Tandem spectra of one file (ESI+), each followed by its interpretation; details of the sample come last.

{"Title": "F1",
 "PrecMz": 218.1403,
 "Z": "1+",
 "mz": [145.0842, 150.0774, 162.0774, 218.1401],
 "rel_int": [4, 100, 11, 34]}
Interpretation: C11H16N5+; most likely C11H15N5 as [M+H]+. No structure assigned. Retention 482 s.
Structure candidates for C11H15N5 [M+H]+, most likely first: 7-methyl-N-(3-methylbut-2-enyl)purin-6-amine, CC(C)=CCNc1ncnc2ncn(C)c12 (0.26) | 9-methyl-N-(3-methylbut-2-enyl)purin-6-amine, CC(C)=CCNc1ncnc2c1ncn2C (0.23) | other (0.51)
Annotated peaks: 150.0774: C6H8N5+ | 162.0774: C7H8N5+ | 218.1401: C11H16N5+ (precursor)

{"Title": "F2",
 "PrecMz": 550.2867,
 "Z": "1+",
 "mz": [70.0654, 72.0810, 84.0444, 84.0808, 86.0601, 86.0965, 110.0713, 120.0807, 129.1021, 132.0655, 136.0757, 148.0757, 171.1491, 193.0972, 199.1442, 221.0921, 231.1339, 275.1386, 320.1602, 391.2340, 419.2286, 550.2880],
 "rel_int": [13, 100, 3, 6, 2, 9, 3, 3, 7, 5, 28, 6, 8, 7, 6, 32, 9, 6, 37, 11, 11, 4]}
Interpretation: C26H40N5O8+; most likely C26H39N5O8 as [M+H]+. No structure assigned. Likely class: Carboxylic acids and derivatives. Retention 483 s.
Annotated peaks: 70.0654: C4H8N+ | 72.0810: C4H10N+ | 84.0808: C5H10N+ | 86.0965: C5H12N+ | 129.1021: C6H13N2O+ | 132.0655: C5H10NO3+ | 136.0757: C8H10NO+ | 148.0757: C9H10NO+ | 171.1491: C9H19N2O+ | 193.0972: C10H13N2O2+ | 199.1442: C10H19N2O2+ | 221.0921: C11H13N2O3+ | 231.1339: C10H19N2O4+ | 275.1386: C15H19N2O3+ | 320.1602: C16H22N3O4+ | 419.2286: C21H31N4O5+ | 550.2880: C26H40N5O8+ (precursor)

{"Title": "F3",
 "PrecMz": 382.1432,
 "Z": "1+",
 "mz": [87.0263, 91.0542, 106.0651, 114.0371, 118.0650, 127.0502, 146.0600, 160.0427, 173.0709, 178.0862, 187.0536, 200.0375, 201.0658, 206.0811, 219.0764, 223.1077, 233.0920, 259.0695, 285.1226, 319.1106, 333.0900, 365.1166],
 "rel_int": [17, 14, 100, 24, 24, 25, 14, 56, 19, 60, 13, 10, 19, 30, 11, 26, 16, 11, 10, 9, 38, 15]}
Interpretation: C17H24N3O5S+; most likely C17H23N3O5S as [M+H]+. No structure assigned. Likely class: Carboxylic acids and derivatives. Retention 483 s.
Structure candidates for C17H23N3O5S [M+H]+, most likely first: COC(=O)C(NC(=O)C(N)c1ccccc1)C1NC(C(=O)O)C(C)(C)S1 (in silico) (0.14) | other (0.86)
Annotated peaks: 87.0263: C4H7S+ | 91.0542: C7H7+ | 106.0651: C7H8N+ | 114.0371: C5H8NS+ | 118.0650: C8H8N+ | 127.0502: C5H7N2O2+ | 146.0600: C9H8NO+ | 160.0427: C6H10NO2S+ | 173.0709: C10H9N2O+ | 178.0862: C10H12NO2+ | 200.0375: C8H10NO3S+ | 201.0658: C11H9N2O2+ | 206.0811: C11H12NO3+ | 219.0764: C11H11N2O3+ | 223.1077: C11H15N2O3+ | 233.0920: C12H13N2O3+ | 285.1226: C16H17N2O3+ | 319.1106: C16H19N2O3S+ | 333.0900: C16H17N2O4S+ | 365.1166: C17H21N2O5S+

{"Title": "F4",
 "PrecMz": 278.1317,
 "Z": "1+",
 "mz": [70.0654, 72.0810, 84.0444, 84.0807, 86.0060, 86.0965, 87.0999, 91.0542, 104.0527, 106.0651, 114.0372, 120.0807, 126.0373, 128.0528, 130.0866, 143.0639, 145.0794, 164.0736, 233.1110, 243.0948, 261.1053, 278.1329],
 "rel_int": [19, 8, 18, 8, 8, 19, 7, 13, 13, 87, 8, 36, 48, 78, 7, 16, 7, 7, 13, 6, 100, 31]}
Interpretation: Ion formula probably C14H20N3OS+. Retention 483 s.
Annotated peaks: 70.0654: C4H8N+ | 72.0810: C4H10N+ | 84.0444: C4H6NO+ | 84.0807: C5H10N+ | 86.0060: C3H4NS+ | 86.0965: C5H12N+ | 91.0542: C7H7+ | 104.0527: C4H10NS+ | 106.0651: C7H8N+ | 114.0372: C5H8NS+ | 120.0807: C8H10N+ | 126.0373: C6H8NS+ | 128.0528: C6H10NS+ | 143.0639: C6H11N2S+ | 145.0794: C6H13N2S+ | 233.1110: C13H17N2S+ | 243.0948: C14H15N2S+ | 261.1053: C14H17N2OS+ | 278.1329: C14H20N3OS+ (precursor)

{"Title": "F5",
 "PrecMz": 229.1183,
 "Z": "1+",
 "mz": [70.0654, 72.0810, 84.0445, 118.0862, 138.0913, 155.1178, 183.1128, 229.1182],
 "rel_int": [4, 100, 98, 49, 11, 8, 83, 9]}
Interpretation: The ion is C10H17N2O4+. Likely class: Carboxylic acids and derivatives. Retention 484 s.
Structure candidates for C10H16N2O4 [M+H]+, most likely first: Pyroglutamylvaline, CC(C)C(NC(=O)C1CCC(=O)N1)C(=O)O (0.29) | 3-(3,6-dioxo-5-propan-2-ylpiperazin-2-yl)propanoic acid, CC(C)C1NC(=O)C(CCC(=O)O)NC1=O (0.07) | other (0.64)
Annotated peaks: 72.0810: C4H10N+ | 84.0445: C4H6NO+ | 118.0862: C5H12NO2+ | 138.0913: C8H12NO+ | 155.1178: C8H15N2O+ | 183.1128: C9H15N2O2+ | 229.1182: C10H17N2O4+ (precursor)

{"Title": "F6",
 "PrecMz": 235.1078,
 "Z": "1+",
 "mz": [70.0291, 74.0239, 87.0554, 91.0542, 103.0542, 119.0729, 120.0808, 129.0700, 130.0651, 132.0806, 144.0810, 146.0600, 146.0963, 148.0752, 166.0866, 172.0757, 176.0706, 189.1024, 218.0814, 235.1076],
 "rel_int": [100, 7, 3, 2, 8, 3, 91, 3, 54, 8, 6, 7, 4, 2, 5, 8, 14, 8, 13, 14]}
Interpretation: The ion is C12H15N2O3+. Likely class: Carboxylic acids and derivatives. Retention 484 s.
Annotated peaks: 70.0291: C3H4NO+ | 74.0239: C2H4NO2+ | 103.0542: C8H7+ | 120.0808: C8H10N+ | 130.0651: C9H8N+ | 132.0806: C9H10N+ | 144.0810: C10H10N+ | 146.0600: C9H8NO+ | 146.0963: C10H12N+ | 166.0866: C9H12NO2+ | 172.0757: C11H10NO+ | 176.0706: C10H10NO2+ | 189.1024: C11H13N2O+ | 218.0814: C12H12NO3+ | 235.1076: C12H15N2O3+ (precursor)

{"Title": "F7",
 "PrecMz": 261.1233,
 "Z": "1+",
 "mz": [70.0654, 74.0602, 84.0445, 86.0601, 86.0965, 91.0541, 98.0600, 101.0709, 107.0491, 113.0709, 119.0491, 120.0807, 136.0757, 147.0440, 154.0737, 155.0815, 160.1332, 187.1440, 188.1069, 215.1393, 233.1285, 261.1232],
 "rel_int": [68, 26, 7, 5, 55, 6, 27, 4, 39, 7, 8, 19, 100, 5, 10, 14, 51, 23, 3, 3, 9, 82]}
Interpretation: Tentative: cyclo(tyrosyl-prolyl) (C14H16N2O3, [M+H]+), O=C1C(Cc2ccc(O)cc2)N=C(O)C2CCCN12, or a close isomer. Compound class: Carboxylic acids and derivatives. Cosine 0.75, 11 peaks. Retention 486 s.
Annotated peaks: 70.0654: C4H8N+ | 98.0600: C5H8NO+ | 107.0491: C7H7O+ | 113.0709: C5H9N2O+ | 119.0491: C8H7O+ | 136.0757: C8H10NO+ | 147.0440: C9H7O2+ | 154.0737: C7H10N2O2+• | 155.0815: C7H11N2O2+ | 188.1069: C12H14NO+ | 233.1285: C13H17N2O2+ | 261.1232: C14H17N2O3+ (precursor)

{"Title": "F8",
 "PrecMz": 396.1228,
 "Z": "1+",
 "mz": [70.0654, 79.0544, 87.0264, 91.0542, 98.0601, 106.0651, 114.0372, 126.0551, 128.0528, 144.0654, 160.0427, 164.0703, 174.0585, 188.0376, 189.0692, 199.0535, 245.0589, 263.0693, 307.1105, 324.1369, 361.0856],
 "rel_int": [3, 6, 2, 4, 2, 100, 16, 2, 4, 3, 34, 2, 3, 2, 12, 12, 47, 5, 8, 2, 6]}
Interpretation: C17H22N3O6S+; most likely C17H21N3O6S as [M+H]+. No structure assigned. Likely class: Carboxylic acids and derivatives. Retention 487 s.
Structure candidates for C17H21N3O6S [M+H]+, most likely first: CC1(C)SC(C(NC(=O)C(N)c2ccccc2)C(=O)O)N(C=O)C1C(=O)O (0.18) | CC1(C)SC(C(NC(=O)C(NC=O)c2ccccc2)C(=O)O)NC1C(=O)O (in silico) (0.06) | other (0.76)
Annotated peaks: 79.0544: C6H7+ | 106.0651: C7H8N+ | 114.0372: C5H8NS+ | 160.0427: C6H10NO2S+ | 245.0589: C9H13N2O4S+ | 263.0693: C9H15N2O5S+ | 307.1105: C15H19N2O3S+ | 361.0856: C17H17N2O5S+

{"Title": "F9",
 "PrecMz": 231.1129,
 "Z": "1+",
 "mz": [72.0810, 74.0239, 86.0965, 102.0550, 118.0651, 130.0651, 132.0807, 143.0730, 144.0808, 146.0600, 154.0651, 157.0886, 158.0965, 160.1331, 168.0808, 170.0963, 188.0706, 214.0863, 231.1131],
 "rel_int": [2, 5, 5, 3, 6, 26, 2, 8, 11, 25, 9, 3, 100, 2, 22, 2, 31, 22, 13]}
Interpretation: Putatively Tetrahydroharman-3-carboxylic acid (C13H14N2O2, [M+H]+): CC1NC(C(=O)O)Cc2c1[nH]c1ccccc21. Class: Alkaloids and derivatives > Harmala alkaloids. Retention 487 s.
Annotated peaks: 74.0239: C2H4NO2+ | 102.0550: C4H8NO2+ | 118.0651: C8H8N+ | 130.0651: C9H8N+ indolylmethyl (quinolinium) | 132.0807: C9H10N+ | 144.0808: C10H10N+ | 146.0600: C9H8NO+ | 154.0651: C11H8N+ | 158.0965: C11H12N+ | 168.0808: C12H10N+ | 170.0963: C12H12N+ | 188.0706: C11H10NO2+ | 214.0863: C13H12NO2+ | 231.1131: C13H15N2O2+ (precursor)

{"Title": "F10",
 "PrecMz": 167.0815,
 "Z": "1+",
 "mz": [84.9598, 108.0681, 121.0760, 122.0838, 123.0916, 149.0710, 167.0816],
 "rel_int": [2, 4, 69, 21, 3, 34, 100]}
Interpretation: The ion is C8H11N2O2+. May be an in-source fragment. Retention 487 s.
Annotated peaks: 121.0760: C7H9N2+ | 122.0838: C7H10N2+• | 123.0916: C7H11N2+ | 149.0710: C8H9N2O+ | 167.0816: C8H11N2O2+ (precursor)

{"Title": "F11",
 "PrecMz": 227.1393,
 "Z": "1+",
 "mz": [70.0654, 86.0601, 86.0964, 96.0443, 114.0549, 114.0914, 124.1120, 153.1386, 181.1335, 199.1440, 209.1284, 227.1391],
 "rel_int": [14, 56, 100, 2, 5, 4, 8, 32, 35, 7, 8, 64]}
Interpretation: C11H19N2O3+; most likely C11H18N2O3 as [M+H]+. No structure assigned. Likely class: Carboxylic acids and derivatives. Retention 489 s.
Structure candidates for C11H18N2O3 [M+H]+, most likely first: CC(C)CC1NC(=O)C2C(O)CCN2C1=O (0.27) | cyclo(L-Leu-L-4-Hyp), CC(C)CC1NC(=O)C2CC(O)CN2C1=O (0.12) | cyclo(2-Hydroxy-Pro-Leu), CC(C)CC1NC(=O)C2(O)CCCN2C1=O (0.09) | CCC(C)C1NC(=O)C2C(O)CCN2C1=O (0.06) | CC(C)CC1N=C(O)C2CCC(O)N2C1=O (0.06) | other (0.40)
Annotated peaks: 70.0654: C4H8N+ | 86.0601: C4H8NO+ | 86.0964: C5H12N+ | 114.0549: C5H8NO2+ | 124.1120: C8H14N+ | 153.1386: C9H17N2+ | 181.1335: C10H17N2O+ | 199.1440: C10H19N2O2+ | 209.1284: C11H17N2O2+ | 227.1391: C11H19N2O3+ (precursor)

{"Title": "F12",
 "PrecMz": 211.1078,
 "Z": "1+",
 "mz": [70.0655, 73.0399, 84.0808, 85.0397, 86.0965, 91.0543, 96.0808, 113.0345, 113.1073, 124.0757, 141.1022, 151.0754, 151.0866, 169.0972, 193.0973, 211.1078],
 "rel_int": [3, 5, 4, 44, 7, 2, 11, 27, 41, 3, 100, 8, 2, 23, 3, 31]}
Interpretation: The ion is C10H15N2O3+. Likely class: Carboxylic acids and derivatives. Retention 490 s.
Annotated peaks: 73.0399: C2H5N2O+ | 85.0397: C3H5N2O+ | 86.0965: C5H12N+ | 96.0808: C6H10N+ | 113.0345: C4H5N2O2+ | 113.1073: C6H13N2+ | 141.1022: C7H13N2O+ | 151.0754: C9H11O2+ | 169.0972: C8H13N2O2+ | 211.1078: C10H15N2O3+ (precursor)

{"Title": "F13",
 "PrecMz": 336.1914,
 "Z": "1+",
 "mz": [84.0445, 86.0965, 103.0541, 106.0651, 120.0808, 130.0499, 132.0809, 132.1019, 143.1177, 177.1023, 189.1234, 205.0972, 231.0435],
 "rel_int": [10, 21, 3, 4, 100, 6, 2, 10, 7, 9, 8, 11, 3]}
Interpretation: C17H26N3O4+; most likely C17H25N3O4 as [M+H]+. No structure assigned. Likely class: Polypeptides. Retention 492 s.
Structure candidates for C17H25N3O4 [M+H]+, most likely first: Phe-Gly-Leu, CC(C)CC(NC(=O)CNC(=O)C(N)Cc1ccccc1)C(=O)O (0.46) | Phe-Gly-Ile, CCC(C)C(NC(=O)CNC(=O)C(N)Cc1ccccc1)C(=O)O (0.05) | other (0.49)
Annotated peaks: 84.0445: C4H6NO+ | 86.0965: C5H12N+ | 120.0808: C8H10N+ | 130.0499: C5H8NO3+ | 132.1019: C6H14NO2+ | 143.1177: C7H15N2O+ | 177.1023: C10H13N2O+ | 189.1234: C8H17N2O3+ | 205.0972: C11H13N2O2+

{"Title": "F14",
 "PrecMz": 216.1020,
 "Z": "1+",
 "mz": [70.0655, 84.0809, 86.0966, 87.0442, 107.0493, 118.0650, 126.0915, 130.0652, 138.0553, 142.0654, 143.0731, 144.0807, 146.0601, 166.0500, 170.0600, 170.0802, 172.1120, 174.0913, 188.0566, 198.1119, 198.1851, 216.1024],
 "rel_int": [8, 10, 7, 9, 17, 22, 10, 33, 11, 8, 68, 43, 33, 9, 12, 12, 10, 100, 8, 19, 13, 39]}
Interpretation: The ion is C13H14NO2+. Likely class: Indoles and derivatives. Retention 492 s.
Annotated peaks: 70.0655: C4H8N+ | 84.0809: C5H10N+ | 87.0442: C4H7O2+ | 107.0493: C7H7O+ | 118.0650: C8H8N+ | 130.0652: C9H8N+ | 138.0553: C7H8NO2+ | 142.0654: C10H8N+ | 143.0731: C10H9N+• | 144.0807: C10H10N+ | 146.0601: C9H8NO+ | 170.0600: C11H8NO+ | 172.1120: C12H14N+ | 174.0913: C11H12NO+ | 216.1024: C13H14NO2+ (precursor)

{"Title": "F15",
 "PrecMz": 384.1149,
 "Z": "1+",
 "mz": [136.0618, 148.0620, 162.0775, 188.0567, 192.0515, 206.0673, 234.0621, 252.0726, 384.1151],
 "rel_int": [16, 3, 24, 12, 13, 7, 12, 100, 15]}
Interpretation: C14H17N5O8, seen as [M+H]+. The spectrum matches S-N6-succinyladenosine, O=C(O)CC(Nc1ncnc2c1ncn2C1OC(CO)C(O)C1O)C(=O)O (MSI level 2). Class: Nucleosides, nucleotides, and analogues / Purine nucleosides. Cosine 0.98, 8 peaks. Retention 494 s.
Annotated peaks: 136.0618: C5H6N5+ protonated adenine | 148.0620: C6H6N5+ | 162.0775: C7H8N5+ | 188.0567: C8H6N5O+ | 192.0515: C7H6N5O2+ | 206.0673: C8H8N5O2+ | 234.0621: C9H8N5O3+ | 252.0726: C9H10N5O4+ (piece *n1cnc2c(NC(CC(=O)O)C(=O)O)ncnc21) | 384.1151: C14H18N5O8+ (precursor)

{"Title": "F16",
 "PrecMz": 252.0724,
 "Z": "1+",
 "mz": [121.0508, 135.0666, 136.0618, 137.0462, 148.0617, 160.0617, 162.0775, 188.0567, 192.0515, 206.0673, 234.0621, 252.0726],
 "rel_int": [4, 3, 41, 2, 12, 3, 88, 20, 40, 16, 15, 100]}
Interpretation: The ion is C9H10N5O4+. Likely class: Carboxylic acids and derivatives. Retention 494 s.
Annotated peaks: 121.0508: C5H5N4+ | 136.0618: C5H6N5+ | 148.0617: C6H6N5+ | 162.0775: C7H8N5+ | 188.0567: C8H6N5O+ | 192.0515: C7H6N5O2+ | 206.0673: C8H8N5O2+ | 234.0621: C9H8N5O3+ | 252.0726: C9H10N5O4+ (precursor)

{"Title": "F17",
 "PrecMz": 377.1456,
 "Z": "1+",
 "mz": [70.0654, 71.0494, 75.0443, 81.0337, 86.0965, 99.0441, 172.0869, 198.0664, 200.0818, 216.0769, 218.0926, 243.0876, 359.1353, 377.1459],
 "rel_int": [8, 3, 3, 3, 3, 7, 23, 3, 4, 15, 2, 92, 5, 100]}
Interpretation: C17H20N4O6, seen as [M+H]+. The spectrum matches Riboflavin, c12nc(=O)nc(O)c-1nc1cc(C)c(C)cc1n2CC(O)C(O)C(O)CO (MSI level 2). Compound class: Pteridines and derivatives. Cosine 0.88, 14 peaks. Retention 494 s.
Annotated peaks: 71.0494: C4H7O+ | 75.0443: C3H7O2+ | 81.0337: C5H5O+ | 99.0441: C5H7O2+ | 172.0869: C10H10N3+ | 198.0664: C11H8N3O+ | 200.0818: C11H10N3O+ | 216.0769: C11H10N3O2+ | 243.0876: C12H11N4O2+ (piece *n1c2nc(=O)nc(O)c-2nc2cc(C)c(C)cc21) | 359.1353: C17H19N4O5+ | 377.1459: C17H21N4O6+ (precursor)

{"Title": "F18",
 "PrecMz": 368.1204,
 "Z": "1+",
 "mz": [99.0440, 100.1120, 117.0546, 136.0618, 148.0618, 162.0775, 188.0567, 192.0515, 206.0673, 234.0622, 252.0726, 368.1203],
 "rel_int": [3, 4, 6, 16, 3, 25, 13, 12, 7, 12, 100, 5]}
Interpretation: C14H18N5O7+; most likely C14H17N5O7 as [M+H]+. No structure assigned. Likely class: Purine nucleosides. Retention 499 s.
Structure candidates for C14H17N5O7 [M+H]+, most likely first: O=C(O)CC(Nc1ncnc2c1ncn2C1CC(O)C(CO)O1)C(=O)O (in silico) (0.21) | other (0.79)
Annotated peaks: 117.0546: C5H9O3+ | 136.0618: C5H6N5+ | 162.0775: C7H8N5+ | 188.0567: C8H6N5O+ | 192.0515: C7H6N5O2+ | 206.0673: C8H8N5O2+ | 234.0622: C9H8N5O3+ | 252.0726: C9H10N5O4+ | 368.1203: C14H18N5O7+ (precursor)

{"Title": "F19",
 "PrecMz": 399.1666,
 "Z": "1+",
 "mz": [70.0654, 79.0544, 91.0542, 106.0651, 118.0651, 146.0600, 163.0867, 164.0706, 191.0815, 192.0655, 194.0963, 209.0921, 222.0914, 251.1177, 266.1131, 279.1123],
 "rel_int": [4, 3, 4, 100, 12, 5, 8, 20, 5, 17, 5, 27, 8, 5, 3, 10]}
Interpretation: C20H23N4O5+; most likely C20H22N4O5 as [M+H]+. No structure assigned. Retention 501 s.
Structure candidates for C20H22N4O5 [M+H]+, most likely first: NC(C(=O)NCC(=O)NC(C(=O)NCC(=O)O)c1ccccc1)c1ccccc1 (in silico) (0.13) | other (0.87)
Annotated peaks: 106.0651: C7H8N+ | 118.0651: C8H8N+ | 146.0600: C9H8NO+ | 163.0867: C9H11N2O+ | 164.0706: C9H10NO2+ | 191.0815: C10H11N2O2+ | 192.0655: C10H10NO3+ | 194.0963: C14H12N+ | 209.0921: C10H13N2O3+ | 222.0914: C15H12NO+ | 251.1177: C16H15N2O+ | 279.1123: C17H15N2O2+

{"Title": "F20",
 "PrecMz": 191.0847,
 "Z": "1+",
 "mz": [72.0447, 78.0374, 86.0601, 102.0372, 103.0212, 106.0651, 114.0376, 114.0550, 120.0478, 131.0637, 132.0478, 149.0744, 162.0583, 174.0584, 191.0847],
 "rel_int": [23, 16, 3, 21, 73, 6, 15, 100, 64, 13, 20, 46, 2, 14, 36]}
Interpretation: C7H15N2O2S+; most likely C7H14N2O2S as [M+H]+. No structure assigned. Likely class: Carboxylic acids and derivatives. Retention 501 s.
Structure candidates for C7H14N2O2S [M+H]+, most likely first: S-[2-(3-aminopropanoylamino)ethyl] ethanethioate, CC(=O)SCCNC(=O)CCN (0.38) | CC(=O)NCCC(=O)SCCN (in silico) (0.04) | other (0.58)
Annotated peaks: 72.0447: C3H6NO+ | 78.0374: C2H8NS+ | 102.0372: C4H8NS+ | 103.0212: C4H7OS+ | 106.0651: C7H8N+ | 114.0376: C5H8NS+ | 114.0550: C5H8NO2+ | 120.0478: C4H10NOS+ | 131.0637: C5H11N2S+ | 132.0478: C5H10NOS+ | 149.0744: C5H13N2OS+ | 174.0584: C7H12NO2S+ | 191.0847: C7H15N2O2S+ (precursor)

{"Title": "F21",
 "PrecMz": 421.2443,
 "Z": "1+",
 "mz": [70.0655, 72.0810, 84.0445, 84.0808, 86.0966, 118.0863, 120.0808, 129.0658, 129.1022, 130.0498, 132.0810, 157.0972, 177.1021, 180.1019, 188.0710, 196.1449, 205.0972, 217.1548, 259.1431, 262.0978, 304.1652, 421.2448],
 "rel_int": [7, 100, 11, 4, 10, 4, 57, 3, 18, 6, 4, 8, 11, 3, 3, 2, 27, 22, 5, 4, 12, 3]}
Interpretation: C21H33N4O5+; most likely C21H32N4O5 as [M+H]+. No structure assigned. Likely class: Polypeptides. Retention 501 s.
Structure candidates for C21H32N4O5 [M+H]+, most likely first: CC(C)C(NC(=O)C(NC(=O)CNC(=O)C(N)Cc1ccccc1)C(C)C)C(=O)O (in silico) (0.19) | other (0.81)
Annotated peaks: 70.0655: C4H8N+ | 72.0810: C4H10N+ | 84.0445: C4H6NO+ | 84.0808: C5H10N+ | 86.0966: C5H12N+ | 118.0863: C5H12NO2+ | 120.0808: C8H10N+ | 129.1022: C6H13N2O+ | 130.0498: C5H8NO3+ | 157.0972: C7H13N2O2+ | 177.1021: C10H13N2O+ | 205.0972: C11H13N2O2+ | 217.1548: C10H21N2O3+ | 259.1431: C15H19N2O2+ | 304.1652: C16H22N3O3+ | 421.2448: C21H33N4O5+ (precursor)

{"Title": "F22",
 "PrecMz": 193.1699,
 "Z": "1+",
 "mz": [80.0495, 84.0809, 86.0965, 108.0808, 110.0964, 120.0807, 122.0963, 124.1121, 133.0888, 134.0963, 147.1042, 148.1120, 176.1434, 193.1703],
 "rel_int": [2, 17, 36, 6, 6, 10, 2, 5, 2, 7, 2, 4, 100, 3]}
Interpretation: C12H21N2+; most likely C12H20N2 as [M+H]+. No structure assigned. Retention 502 s.
Annotated peaks: 84.0809: C5H10N+ | 86.0965: C5H12N+ | 108.0808: C7H10N+ | 110.0964: C7H12N+ | 120.0807: C8H10N+ | 124.1121: C8H14N+ | 134.0963: C9H12N+ | 148.1120: C10H14N+ | 176.1434: C12H18N+ | 193.1703: C12H21N2+ (precursor)

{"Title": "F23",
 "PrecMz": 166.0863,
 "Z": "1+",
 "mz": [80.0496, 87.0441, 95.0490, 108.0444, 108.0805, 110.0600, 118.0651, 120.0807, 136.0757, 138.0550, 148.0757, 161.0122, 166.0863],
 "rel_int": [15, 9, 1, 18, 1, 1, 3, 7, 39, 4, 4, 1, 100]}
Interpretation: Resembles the [M+H]+ spectrum of Bucetin (CCOc1ccc(NC(=O)CC(C)O)cc1, m/z 224.1281); the precursor differs by -C3H6O. (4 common, 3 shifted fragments) That gives C9H11NO2 ([M+H]+). Treat the relationship as a lead only. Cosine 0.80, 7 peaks. Retention 502 s.
Annotated peaks: 80.0496: C5H6N+ | 87.0441: C4H7O2+ | 108.0444: C6H6NO+ | 110.0600: C6H8NO+ | 136.0757: C8H10NO+ | 148.0757: C9H10NO+ | 166.0863: C9H12NO2+ (precursor)

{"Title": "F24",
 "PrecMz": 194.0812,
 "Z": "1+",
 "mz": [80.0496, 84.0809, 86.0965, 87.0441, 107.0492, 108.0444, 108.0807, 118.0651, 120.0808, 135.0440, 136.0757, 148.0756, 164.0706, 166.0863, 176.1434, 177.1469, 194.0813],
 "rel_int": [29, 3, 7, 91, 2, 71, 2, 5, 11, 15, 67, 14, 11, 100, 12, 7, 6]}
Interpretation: The ion is C10H12NO3+. Retention 502 s.
Structure candidates, most likely first: 4-[2-formyl-5-(hydroxymethyl)pyrrol-1-yl]butanoic acid, O=Cc1ccc(CO)n1CCCC(=O)O as [M+H-H2O]+ (0.30) | CCC1C(=O)OCc2ccc(C=O)n21 as [M+H]+ (0.09) | other (0.61)
Annotated peaks: 80.0496: C5H6N+ | 87.0441: C4H7O2+ | 108.0444: C6H6NO+ | 118.0651: C8H8N+ | 120.0808: C8H10N+ | 135.0440: C8H7O2+ | 136.0757: C8H10NO+ | 148.0756: C9H10NO+ | 164.0706: C9H10NO2+ | 166.0863: C9H12NO2+ | 194.0813: C10H12NO3+ (precursor)

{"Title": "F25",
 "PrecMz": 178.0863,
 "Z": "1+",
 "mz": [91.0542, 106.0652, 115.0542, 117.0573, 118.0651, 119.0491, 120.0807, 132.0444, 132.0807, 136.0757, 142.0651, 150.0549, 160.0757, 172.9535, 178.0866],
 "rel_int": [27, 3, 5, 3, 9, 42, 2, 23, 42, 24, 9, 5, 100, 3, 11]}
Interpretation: C10H12NO2+; most likely C10H11NO2 as [M+H]+. No structure assigned. Retention 503 s.
Structure candidates for C10H11NO2 [M+H]+, most likely first: 3-(2-hydroxyethyl)-1,3-dihydroindol-2-one, O=C1Nc2ccccc2C1CCO (0.09) | 3-hydroxy-1,3,4,5-tetrahydro-1-benzazepin-2-one, O=C1Nc2ccccc2CCC1O (0.08) | 3a-Hydroxyfuroindoline, OC12CCOC1Nc1ccccc12 (0.04) | CC1c2ccccc2NC(=O)C1O (in silico) (0.03) | other (0.76)
Annotated peaks: 91.0542: C7H7+ | 115.0542: C9H7+ | 118.0651: C8H8N+ | 119.0491: C8H7O+ | 132.0444: C8H6NO+ | 132.0807: C9H10N+ | 136.0757: C8H10NO+ | 142.0651: C10H8N+ | 150.0549: C8H8NO2+ | 160.0757: C10H10NO+ | 178.0866: C10H12NO2+ (precursor)

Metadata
Sample origin: Penicillium
Acquired on: Q Exactive
Sample: extract: methanol-water (1:1); time: 1 month; material: fungal Mycelia; method: Scherzo column, positive ESI, Q Exactive
Title: Tomato Endophyte Positive Mode
